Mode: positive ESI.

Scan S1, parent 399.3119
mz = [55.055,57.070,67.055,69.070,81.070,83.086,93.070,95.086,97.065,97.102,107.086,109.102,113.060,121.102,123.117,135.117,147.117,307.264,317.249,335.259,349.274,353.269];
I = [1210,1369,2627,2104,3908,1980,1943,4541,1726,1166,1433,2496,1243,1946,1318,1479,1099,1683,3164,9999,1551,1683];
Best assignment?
Ion C23H43O5+, likely [M+H]+ of C23H42O5; structure open. Estimated probability 0.90. RT = 489 s.
Chance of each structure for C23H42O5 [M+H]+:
  CCCCCCCCCCCCCCCC1(OC)C=CC(CC(=O)OC)OO1 43%
  something else 57%
Annotated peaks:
  353.269 = C21H37O4+
  349.274 = C22H37O3+
  335.259 = C21H35O3+
  317.249 = C21H33O2+
  307.264 = C20H35O2+
  147.117 = C11H15+
  135.117 = C10H15+
  123.117 = C9H15+
  121.102 = C9H13+
  113.060 = C6H9O2+
  109.102 = C8H13+
  107.086 = C8H11+
  97.102 = C7H13+
  97.065 = C6H9O+
  95.086 = C7H11+
  93.070 = C7H9+
  83.086 = C6H11+
  81.070 = C6H9+
  69.070 = C5H9+
  67.055 = C5H7+
  57.070 = C4H9+
  55.055 = C4H7+

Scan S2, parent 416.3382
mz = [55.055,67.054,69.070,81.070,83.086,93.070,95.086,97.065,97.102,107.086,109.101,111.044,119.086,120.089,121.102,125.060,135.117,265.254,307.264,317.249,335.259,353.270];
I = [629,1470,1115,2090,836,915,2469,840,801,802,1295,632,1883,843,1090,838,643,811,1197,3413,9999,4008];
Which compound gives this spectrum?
Ion C23H46NO5+, likely [M+NH4]+ of C23H42O5; structure open. Estimated probability 0.97. RT = 490 s.
Annotated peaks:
  353.270 = C21H37O4+
  335.259 = C21H35O3+
  317.249 = C21H33O2+
  307.264 = C20H35O2+
  265.254 = C18H33O+
  135.117 = C10H15+
  125.060 = C7H9O2+
  121.102 = C9H13+
  119.086 = C9H11+
  111.044 = C6H7O2+
  109.101 = C8H13+
  107.086 = C8H11+
  97.102 = C7H13+
  97.065 = C6H9O+
  95.086 = C7H11+
  93.070 = C7H9+
  83.086 = C6H11+
  81.070 = C6H9+
  69.070 = C5H9+
  67.054 = C5H7+
  55.055 = C4H7+

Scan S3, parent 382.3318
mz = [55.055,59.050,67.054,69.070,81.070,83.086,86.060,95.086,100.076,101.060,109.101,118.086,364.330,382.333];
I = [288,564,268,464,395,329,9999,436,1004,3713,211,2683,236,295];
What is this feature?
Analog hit: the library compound | CCCCCCCCCCCCCCCC(=O)NCCCCC(=O)O | [M+H]+ | delta +26.0157 | +C2H2. Ion C23H44NO3+, neutral C23H43NO3. Suggests C2H2 more (two carbons and a double bond). RT = 495 s.
Annotated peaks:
  382.333 = C23H44NO3+ precursor
  118.086 = C5H12NO2+
  109.101 = C8H13+
  101.060 = C5H9O2+
  100.076 = C5H10NO+
  95.086 = C7H11+
  86.060 = C4H8NO+
  83.086 = C6H11+
  81.070 = C6H9+
  69.070 = C5H9+
  67.054 = C5H7+
  59.050 = C3H7O+
  55.055 = C4H7+

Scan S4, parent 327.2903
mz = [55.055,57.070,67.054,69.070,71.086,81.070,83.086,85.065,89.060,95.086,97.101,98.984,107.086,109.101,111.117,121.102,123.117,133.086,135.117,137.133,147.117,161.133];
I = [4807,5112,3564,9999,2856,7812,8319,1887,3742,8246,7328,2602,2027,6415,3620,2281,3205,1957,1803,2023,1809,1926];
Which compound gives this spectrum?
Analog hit: Methyl 12-hydroxyoctadecanoate | CCCCCCC(O)CCCCCCCCCCC(=O)OC | [M+H]+ | delta +12.0000 | +C. So [M+H]+ of C20H38O3. The link is tentative. RT = 495 s.
Annotated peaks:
  161.133 = C12H17+
  147.117 = C11H15+
  137.133 = C10H17+
  135.117 = C10H15+
  123.117 = C9H15+
  121.102 = C9H13+
  111.117 = C8H15+
  109.101 = C8H13+
  107.086 = C8H11+
  97.101 = C7H13+
  95.086 = C7H11+
  85.065 = C5H9O+
  83.086 = C6H11+
  81.070 = C6H9+
  71.086 = C5H11+
  69.070 = C5H9+
  67.054 = C5H7+
  57.070 = C4H9+
  55.055 = C4H7+

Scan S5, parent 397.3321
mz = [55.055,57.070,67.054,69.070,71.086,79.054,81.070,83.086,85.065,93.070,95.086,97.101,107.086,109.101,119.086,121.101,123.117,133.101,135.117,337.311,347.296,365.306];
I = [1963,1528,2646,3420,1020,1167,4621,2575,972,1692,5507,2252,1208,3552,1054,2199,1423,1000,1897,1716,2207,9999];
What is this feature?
The ion is C24H45O4+. Estimated probability 0.97. RT = 497 s.
Annotated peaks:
  365.306 = C23H41O3+
  347.296 = C23H39O2+
  337.311 = C22H41O2+
  135.117 = C10H15+
  133.101 = C10H13+
  123.117 = C9H15+
  121.101 = C9H13+
  119.086 = C9H11+
  109.101 = C8H13+
  107.086 = C8H11+
  97.101 = C7H13+
  95.086 = C7H11+
  93.070 = C7H9+
  85.065 = C5H9O+
  83.086 = C6H11+
  81.070 = C6H9+
  79.054 = C6H7+
  71.086 = C5H11+
  69.070 = C5H9+
  67.054 = C5H7+
  57.070 = C4H9+
  55.055 = C4H7+

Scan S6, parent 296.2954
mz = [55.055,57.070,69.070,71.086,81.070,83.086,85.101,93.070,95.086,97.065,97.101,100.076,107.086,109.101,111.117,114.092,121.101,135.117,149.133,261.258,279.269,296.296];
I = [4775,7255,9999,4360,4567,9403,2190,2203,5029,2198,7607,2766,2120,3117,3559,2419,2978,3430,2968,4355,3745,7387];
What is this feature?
Level 3: related to FA 22:1 amide, with -C3H6 (-42.0470 Da). Ion C19H38NO+, neutral C19H37NO. Most simply C3H6 fewer (shorter chain), position undetermined. RT = 506 s.
Annotated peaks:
  296.296 = C19H38NO+ precursor
  279.269 = C19H35O+
  261.258 = C19H33+
  149.133 = C11H17+
  135.117 = C10H15+
  121.101 = C9H13+
  114.092 = C6H12NO+
  111.117 = C8H15+
  109.101 = C8H13+
  107.086 = C8H11+
  100.076 = C5H10NO+
  97.101 = C7H13+
  97.065 = C6H9O+
  95.086 = C7H11+
  93.070 = C7H9+
  85.101 = C6H13+
  83.086 = C6H11+
  81.070 = C6H9+
  71.086 = C5H11+
  69.070 = C5H9+
  57.070 = C4H9+
  55.055 = C4H7+

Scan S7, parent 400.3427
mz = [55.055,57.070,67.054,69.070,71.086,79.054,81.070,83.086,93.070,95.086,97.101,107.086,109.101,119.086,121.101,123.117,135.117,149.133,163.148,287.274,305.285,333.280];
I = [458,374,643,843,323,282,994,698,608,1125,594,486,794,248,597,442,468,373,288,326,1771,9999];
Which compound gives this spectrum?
The ion is C23H46NO4+. Estimated probability 1.00. RT = 507 s.
Annotated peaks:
  333.280 = C22H37O2+
  305.285 = C21H37O+
  135.117 = C10H15+
  123.117 = C9H15+
  121.101 = C9H13+
  109.101 = C8H13+
  107.086 = C8H11+
  97.101 = C7H13+
  95.086 = C7H11+
  93.070 = C7H9+
  83.086 = C6H11+
  81.070 = C6H9+
  69.070 = C5H9+
  67.054 = C5H7+
  55.055 = C4H7+

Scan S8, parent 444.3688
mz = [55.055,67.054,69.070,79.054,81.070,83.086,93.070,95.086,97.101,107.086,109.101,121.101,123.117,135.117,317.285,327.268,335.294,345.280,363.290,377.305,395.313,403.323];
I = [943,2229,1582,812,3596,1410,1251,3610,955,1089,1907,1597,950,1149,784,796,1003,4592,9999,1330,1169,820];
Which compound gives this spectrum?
The ion is C25H50NO5+. Estimated probability 1.00. RT = 509 s.
Annotated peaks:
  377.305 = C24H41O3+
  363.290 = C23H39O3+
  345.280 = C23H37O2+
  335.294 = C22H39O2+
  327.268 = C23H35O+
  317.285 = C22H37O+
  135.117 = C10H15+
  123.117 = C9H15+
  121.101 = C9H13+
  109.101 = C8H13+
  107.086 = C8H11+
  97.101 = C7H13+
  95.086 = C7H11+
  93.070 = C7H9+
  83.086 = C6H11+
  81.070 = C6H9+
  79.054 = C6H7+
  69.070 = C5H9+
  67.054 = C5H7+
  55.055 = C4H7+

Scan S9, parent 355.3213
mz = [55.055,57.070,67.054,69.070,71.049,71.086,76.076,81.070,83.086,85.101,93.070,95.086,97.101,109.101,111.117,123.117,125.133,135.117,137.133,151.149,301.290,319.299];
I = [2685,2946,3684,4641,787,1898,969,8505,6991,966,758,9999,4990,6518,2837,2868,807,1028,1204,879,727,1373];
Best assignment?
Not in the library, but it fragments like FA 22:1 offset by +15.9949 = +O. Ion C22H43O3+, neutral C22H42O3. Reads as an extra oxygen (hydroxylated or oxidized form). RT = 509 s.
Annotated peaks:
  319.299 = C22H39O+
  151.149 = C11H19+
  137.133 = C10H17+
  135.117 = C10H15+
  125.133 = C9H17+
  123.117 = C9H15+
  111.117 = C8H15+
  109.101 = C8H13+
  97.101 = C7H13+
  95.086 = C7H11+
  93.070 = C7H9+
  85.101 = C6H13+
  83.086 = C6H11+
  81.070 = C6H9+
  71.086 = C5H11+
  71.049 = C4H7O+
  69.070 = C5H9+
  67.054 = C5H7+
  57.070 = C4H9+
  55.055 = C4H7+

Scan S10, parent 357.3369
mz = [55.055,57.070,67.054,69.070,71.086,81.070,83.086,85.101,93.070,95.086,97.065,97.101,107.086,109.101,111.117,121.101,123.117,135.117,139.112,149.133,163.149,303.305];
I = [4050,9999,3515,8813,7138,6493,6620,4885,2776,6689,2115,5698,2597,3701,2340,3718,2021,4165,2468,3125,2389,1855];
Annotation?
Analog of FA 22:1; mass difference +18.0106, +H2O. That gives C22H45O3+. Most simply water added: a hydrated form, or a less dehydrated ion of the same compound, position undetermined. RT = 510 s.
Annotated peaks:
  303.305 = C22H39+
  163.149 = C12H19+
  149.133 = C11H17+
  139.112 = C9H15O+
  135.117 = C10H15+
  123.117 = C9H15+
  121.101 = C9H13+
  111.117 = C8H15+
  109.101 = C8H13+
  107.086 = C8H11+
  97.101 = C7H13+
  97.065 = C6H9O+
  95.086 = C7H11+
  93.070 = C7H9+
  85.101 = C6H13+
  83.086 = C6H11+
  81.070 = C6H9+
  71.086 = C5H11+
  69.070 = C5H9+
  67.054 = C5H7+
  57.070 = C4H9+
  55.055 = C4H7+

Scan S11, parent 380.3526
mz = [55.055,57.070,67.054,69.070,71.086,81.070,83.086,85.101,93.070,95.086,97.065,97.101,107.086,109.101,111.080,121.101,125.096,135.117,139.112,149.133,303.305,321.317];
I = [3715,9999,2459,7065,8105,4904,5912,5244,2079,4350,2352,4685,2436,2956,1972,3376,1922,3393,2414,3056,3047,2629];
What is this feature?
Level 3: related to FA 22:1 amide, with +C2H2O (+42.0106 Da). So [M+H]+ of C24H45NO2. Suggests an acetyl group added. The formula is firmer than the structure. RT = 512 s.
Annotated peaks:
  321.317 = C22H41O+
  303.305 = C22H39+
  149.133 = C11H17+
  139.112 = C9H15O+
  135.117 = C10H15+
  125.096 = C8H13O+
  121.101 = C9H13+
  111.080 = C7H11O+
  109.101 = C8H13+
  107.086 = C8H11+
  97.101 = C7H13+
  97.065 = C6H9O+
  95.086 = C7H11+
  93.070 = C7H9+
  85.101 = C6H13+
  83.086 = C6H11+
  81.070 = C6H9+
  71.086 = C5H11+
  69.070 = C5H9+
  67.054 = C5H7+
  57.070 = C4H9+
  55.055 = C4H7+

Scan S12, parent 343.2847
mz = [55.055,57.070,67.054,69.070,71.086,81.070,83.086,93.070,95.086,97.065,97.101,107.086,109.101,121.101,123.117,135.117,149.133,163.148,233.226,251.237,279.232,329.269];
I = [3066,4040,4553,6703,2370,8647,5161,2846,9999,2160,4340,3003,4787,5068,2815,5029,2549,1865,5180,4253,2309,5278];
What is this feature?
Ion C20H39O4+, likely [M+H]+ of C20H38O4; structure open. Estimated probability 0.99. RT = 522 s.
Chance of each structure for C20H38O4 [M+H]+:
  Dimethyl octadecanedioate, COC(=O)CCCCCCCCCCCCCCCCC(=O)OC 19%
  something else 81%
Annotated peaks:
  329.269 = C19H37O4+
  279.232 = C18H31O2+
  251.237 = C17H31O+
  233.226 = C17H29+
  163.148 = C12H19+
  149.133 = C11H17+
  135.117 = C10H15+
  123.117 = C9H15+
  121.101 = C9H13+
  109.101 = C8H13+
  107.086 = C8H11+
  97.101 = C7H13+
  97.065 = C6H9O+
  95.086 = C7H11+
  93.070 = C7H9+
  83.086 = C6H11+
  81.070 = C6H9+
  71.086 = C5H11+
  69.070 = C5H9+
  67.054 = C5H7+
  57.070 = C4H9+
  55.055 = C4H7+

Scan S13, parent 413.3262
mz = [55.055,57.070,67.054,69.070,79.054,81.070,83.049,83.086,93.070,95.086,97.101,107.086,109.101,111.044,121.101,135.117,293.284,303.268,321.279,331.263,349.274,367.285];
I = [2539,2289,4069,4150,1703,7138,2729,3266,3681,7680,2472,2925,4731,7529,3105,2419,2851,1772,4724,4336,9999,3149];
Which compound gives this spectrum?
Ion C24H45O5+, likely [M+H]+ of C24H44O5; structure open. Estimated probability 0.87. RT = 525 s.
Chance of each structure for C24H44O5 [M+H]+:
  CCCCCCCCCCCCCCCCC1(OC)C=CC(CC(=O)OC)OO1 28%
  something else 72%
Annotated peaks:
  367.285 = C22H39O4+
  349.274 = C22H37O3+
  331.263 = C22H35O2+
  321.279 = C21H37O2+
  303.268 = C21H35O+
  293.284 = C20H37O+
  135.117 = C10H15+
  121.101 = C9H13+
  111.044 = C6H7O2+
  109.101 = C8H13+
  107.086 = C8H11+
  97.101 = C7H13+
  95.086 = C7H11+
  93.070 = C7H9+
  83.086 = C6H11+
  83.049 = C5H7O+
  81.070 = C6H9+
  79.054 = C6H7+
  69.070 = C5H9+
  67.054 = C5H7+
  57.070 = C4H9+
  55.055 = C4H7+

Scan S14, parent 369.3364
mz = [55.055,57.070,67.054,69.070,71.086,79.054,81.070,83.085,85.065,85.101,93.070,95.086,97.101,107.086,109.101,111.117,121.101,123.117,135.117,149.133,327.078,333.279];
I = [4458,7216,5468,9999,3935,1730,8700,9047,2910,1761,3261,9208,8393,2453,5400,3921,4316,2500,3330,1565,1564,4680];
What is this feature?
The ion is C23H45O3+. Estimated probability 1.00. RT = 526 s.
Annotated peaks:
  149.133 = C11H17+
  135.117 = C10H15+
  123.117 = C9H15+
  121.101 = C9H13+
  111.117 = C8H15+
  109.101 = C8H13+
  107.086 = C8H11+
  97.101 = C7H13+
  95.086 = C7H11+
  93.070 = C7H9+
  85.101 = C6H13+
  85.065 = C5H9O+
  83.085 = C6H11+
  81.070 = C6H9+
  79.054 = C6H7+
  71.086 = C5H11+
  69.070 = C5H9+
  67.054 = C5H7+
  57.070 = C4H9+
  55.055 = C4H7+

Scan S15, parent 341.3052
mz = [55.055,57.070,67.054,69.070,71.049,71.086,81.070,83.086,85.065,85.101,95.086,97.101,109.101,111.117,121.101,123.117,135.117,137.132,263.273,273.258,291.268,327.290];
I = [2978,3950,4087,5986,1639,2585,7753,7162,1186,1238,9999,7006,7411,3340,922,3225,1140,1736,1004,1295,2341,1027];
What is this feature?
The ion is C21H41O3+. Estimated probability 1.00. RT = 528 s.
Annotated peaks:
  327.290 = C20H39O3+
  291.268 = C20H35O+
  273.258 = C20H33+
  263.273 = C19H35+
  137.132 = C10H17+
  135.117 = C10H15+
  123.117 = C9H15+
  121.101 = C9H13+
  111.117 = C8H15+
  109.101 = C8H13+
  97.101 = C7H13+
  95.086 = C7H11+
  85.101 = C6H13+
  85.065 = C5H9O+
  83.086 = C6H11+
  81.070 = C6H9+
  71.086 = C5H11+
  71.049 = C4H7O+
  69.070 = C5H9+
  67.054 = C5H7+
  57.070 = C4H9+
  55.055 = C4H7+

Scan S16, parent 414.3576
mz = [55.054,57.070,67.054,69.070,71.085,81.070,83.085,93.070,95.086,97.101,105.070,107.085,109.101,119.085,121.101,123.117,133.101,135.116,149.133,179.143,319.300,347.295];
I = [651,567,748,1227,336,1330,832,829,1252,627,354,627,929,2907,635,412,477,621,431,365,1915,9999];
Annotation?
The ion is C24H48NO4+. Estimated probability 1.00. RT = 529 s.
Annotated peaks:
  347.295 = C23H39O2+
  319.300 = C22H39O+
  149.133 = C11H17+
  135.116 = C10H15+
  133.101 = C10H13+
  123.117 = C9H15+
  121.101 = C9H13+
  119.085 = C9H11+
  109.101 = C8H13+
  107.085 = C8H11+
  97.101 = C7H13+
  95.086 = C7H11+
  93.070 = C7H9+
  83.085 = C6H11+
  81.070 = C6H9+
  69.070 = C5H9+
  67.054 = C5H7+
  57.070 = C4H9+
  55.054 = C4H7+

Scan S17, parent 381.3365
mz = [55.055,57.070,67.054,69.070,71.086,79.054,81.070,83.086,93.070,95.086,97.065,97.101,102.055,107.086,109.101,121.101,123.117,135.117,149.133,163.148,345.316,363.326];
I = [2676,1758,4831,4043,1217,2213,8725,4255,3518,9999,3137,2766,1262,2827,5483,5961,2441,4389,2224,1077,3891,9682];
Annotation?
The ion is C24H45O3+. Estimated probability 0.99. RT = 533 s.
Annotated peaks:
  363.326 = C24H43O2+
  345.316 = C24H41O+
  163.148 = C12H19+
  149.133 = C11H17+
  135.117 = C10H15+
  123.117 = C9H15+
  121.101 = C9H13+
  109.101 = C8H13+
  107.086 = C8H11+
  97.101 = C7H13+
  97.065 = C6H9O+
  95.086 = C7H11+
  93.070 = C7H9+
  83.086 = C6H11+
  81.070 = C6H9+
  79.054 = C6H7+
  71.086 = C5H11+
  69.070 = C5H9+
  67.054 = C5H7+
  57.070 = C4H9+
  55.055 = C4H7+

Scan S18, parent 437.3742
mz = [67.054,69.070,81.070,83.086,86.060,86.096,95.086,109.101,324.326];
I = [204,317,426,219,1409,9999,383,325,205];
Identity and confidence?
Best ion formula, uncertain: C26H49N2O3+. Estimated probability 0.62. RT = 534 s.
Annotated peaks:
  86.096 = C5H12N+
  86.060 = C4H8NO+
  81.070 = C6H9+

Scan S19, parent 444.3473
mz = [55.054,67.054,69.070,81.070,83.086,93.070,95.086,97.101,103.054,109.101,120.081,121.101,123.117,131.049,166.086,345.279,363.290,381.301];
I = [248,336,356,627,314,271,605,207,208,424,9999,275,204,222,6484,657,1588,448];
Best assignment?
Ion C28H46NO3+, likely [M+H]+ of C28H45NO3; structure open. Estimated probability 0.93. RT = 535 s.
Annotated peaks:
  363.290 = C23H39O3+
  345.279 = C23H37O2+
  166.086 = C9H12NO2+
  120.081 = C8H10N+
  109.101 = C8H13+
  95.086 = C7H11+
  81.070 = C6H9+

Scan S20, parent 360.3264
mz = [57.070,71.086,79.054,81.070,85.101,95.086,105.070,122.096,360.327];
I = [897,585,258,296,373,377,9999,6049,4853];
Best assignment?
Ion C24H42NO+, likely [M+H]+ of C24H41NO; structure open. Estimated probability 0.98. RT = 538 s.
Chance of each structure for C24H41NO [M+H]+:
  C16 0 N-Acyl 2-phenylethylamine, CCCCCCCCCCCCCCCC(=O)NCCc1ccccc1 30%
  something else 70%
Annotated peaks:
  360.327 = C24H42NO+ precursor
  122.096 = C8H12N+
  105.070 = C8H9+
  71.086 = C5H11+
  57.070 = C4H9+

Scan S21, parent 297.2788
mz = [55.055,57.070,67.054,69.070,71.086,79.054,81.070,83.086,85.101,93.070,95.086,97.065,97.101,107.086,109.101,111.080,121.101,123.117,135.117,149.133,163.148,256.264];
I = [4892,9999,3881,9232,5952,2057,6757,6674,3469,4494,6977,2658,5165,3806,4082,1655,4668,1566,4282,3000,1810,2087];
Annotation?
The ion is C19H37O2+. Estimated probability 1.00. RT = 538 s.
Annotated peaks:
  163.148 = C12H19+
  149.133 = C11H17+
  135.117 = C10H15+
  123.117 = C9H15+
  121.101 = C9H13+
  111.080 = C7H11O+
  109.101 = C8H13+
  107.086 = C8H11+
  97.101 = C7H13+
  97.065 = C6H9O+
  95.086 = C7H11+
  93.070 = C7H9+
  85.101 = C6H13+
  83.086 = C6H11+
  81.070 = C6H9+
  79.054 = C6H7+
  71.086 = C5H11+
  69.070 = C5H9+
  67.054 = C5H7+
  57.070 = C4H9+
  55.055 = C4H7+

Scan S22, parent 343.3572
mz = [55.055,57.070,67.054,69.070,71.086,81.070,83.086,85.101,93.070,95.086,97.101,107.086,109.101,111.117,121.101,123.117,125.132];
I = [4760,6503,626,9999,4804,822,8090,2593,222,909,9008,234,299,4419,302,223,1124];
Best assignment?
Ion C22H47O2+, likely [M+H]+ of C22H46O2; structure open. Estimated probability 0.94. RT = 542 s.
Chance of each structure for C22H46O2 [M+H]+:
  1,22-Docosanediol, OCCCCCCCCCCCCCCCCCCCCCCO 6%
  docosane-1,13-diol, CCCCCCCCCC(O)CCCCCCCCCCCCO 5%
  CC(O)CCCCCCCCCCCCCCCCCCCCO (in silico) 3%
  CCCCCCCCCCC(O)CCCCCCCCCCCO (in silico) 3%
  something else 83%
Annotated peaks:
  125.132 = C9H17+
  111.117 = C8H15+
  97.101 = C7H13+
  95.086 = C7H11+
  85.101 = C6H13+
  83.086 = C6H11+
  81.070 = C6H9+
  71.086 = C5H11+
  69.070 = C5H9+
  67.054 = C5H7+
  57.070 = C4H9+
  55.055 = C4H7+

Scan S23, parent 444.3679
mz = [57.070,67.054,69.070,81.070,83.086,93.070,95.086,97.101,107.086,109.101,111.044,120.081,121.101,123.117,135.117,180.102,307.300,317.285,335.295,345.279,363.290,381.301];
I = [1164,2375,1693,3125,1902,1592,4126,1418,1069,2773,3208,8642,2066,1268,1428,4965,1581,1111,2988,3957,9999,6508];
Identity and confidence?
The ion is C25H50NO5+. Estimated probability 1.00. RT = 547 s.
Annotated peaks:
  381.301 = C23H41O4+
  363.290 = C23H39O3+
  345.279 = C23H37O2+
  335.295 = C22H39O2+
  317.285 = C22H37O+
  307.300 = C21H39O+
  180.102 = C10H14NO2+
  135.117 = C10H15+
  123.117 = C9H15+
  121.101 = C9H13+
  111.044 = C6H7O2+
  109.101 = C8H13+
  107.086 = C8H11+
  97.101 = C7H13+
  95.086 = C7H11+
  93.070 = C7H9+
  83.086 = C6H11+
  81.070 = C6H9+
  69.070 = C5H9+
  67.054 = C5H7+
  57.070 = C4H9+

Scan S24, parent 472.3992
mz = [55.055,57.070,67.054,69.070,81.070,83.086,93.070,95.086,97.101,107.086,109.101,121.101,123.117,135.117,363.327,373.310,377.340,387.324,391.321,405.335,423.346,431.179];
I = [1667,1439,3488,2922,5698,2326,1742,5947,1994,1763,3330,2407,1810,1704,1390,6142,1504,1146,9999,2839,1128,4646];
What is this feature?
Ion C27H54NO5+, likely [M+NH4]+ of C27H50O5; structure open. Estimated probability 0.96. RT = 548 s.
Annotated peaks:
  423.346 = C26H47O4+
  405.335 = C26H45O3+
  391.321 = C25H43O3+
  373.310 = C25H41O2+
  363.327 = C24H43O2+
  135.117 = C10H15+
  123.117 = C9H15+
  121.101 = C9H13+
  109.101 = C8H13+
  107.086 = C8H11+
  97.101 = C7H13+
  95.086 = C7H11+
  93.070 = C7H9+
  83.086 = C6H11+
  81.070 = C6H9+
  69.070 = C5H9+
  67.054 = C5H7+
  57.070 = C4H9+
  55.055 = C4H7+

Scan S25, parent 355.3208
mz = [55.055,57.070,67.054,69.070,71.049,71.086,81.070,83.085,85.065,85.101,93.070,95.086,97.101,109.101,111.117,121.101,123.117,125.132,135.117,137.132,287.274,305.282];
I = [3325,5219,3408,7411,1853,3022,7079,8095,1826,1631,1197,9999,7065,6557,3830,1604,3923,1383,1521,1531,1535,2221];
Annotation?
The ion is C22H43O3+. Estimated probability 1.00. RT = 549 s.
Annotated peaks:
  287.274 = C21H35+
  137.132 = C10H17+
  135.117 = C10H15+
  125.132 = C9H17+
  123.117 = C9H15+
  121.101 = C9H13+
  111.117 = C8H15+
  109.101 = C8H13+
  97.101 = C7H13+
  95.086 = C7H11+
  93.070 = C7H9+
  85.101 = C6H13+
  85.065 = C5H9O+
  83.085 = C6H11+
  81.070 = C6H9+
  71.086 = C5H11+
  71.049 = C4H7O+
  69.070 = C5H9+
  67.054 = C5H7+
  57.070 = C4H9+
  55.055 = C4H7+

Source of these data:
Source: Labrenzia alba
MS platform: Q Exactive Plus
Preparation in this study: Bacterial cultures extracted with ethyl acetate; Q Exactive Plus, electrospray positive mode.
This injection: material: bacterial culture extract from marine coral isolate; method: Q Exactive Plus, positive ESI; extract: ethyl acetate
Title: 18 Bacterial Strains 03092020
Keywords: marine, bacteria
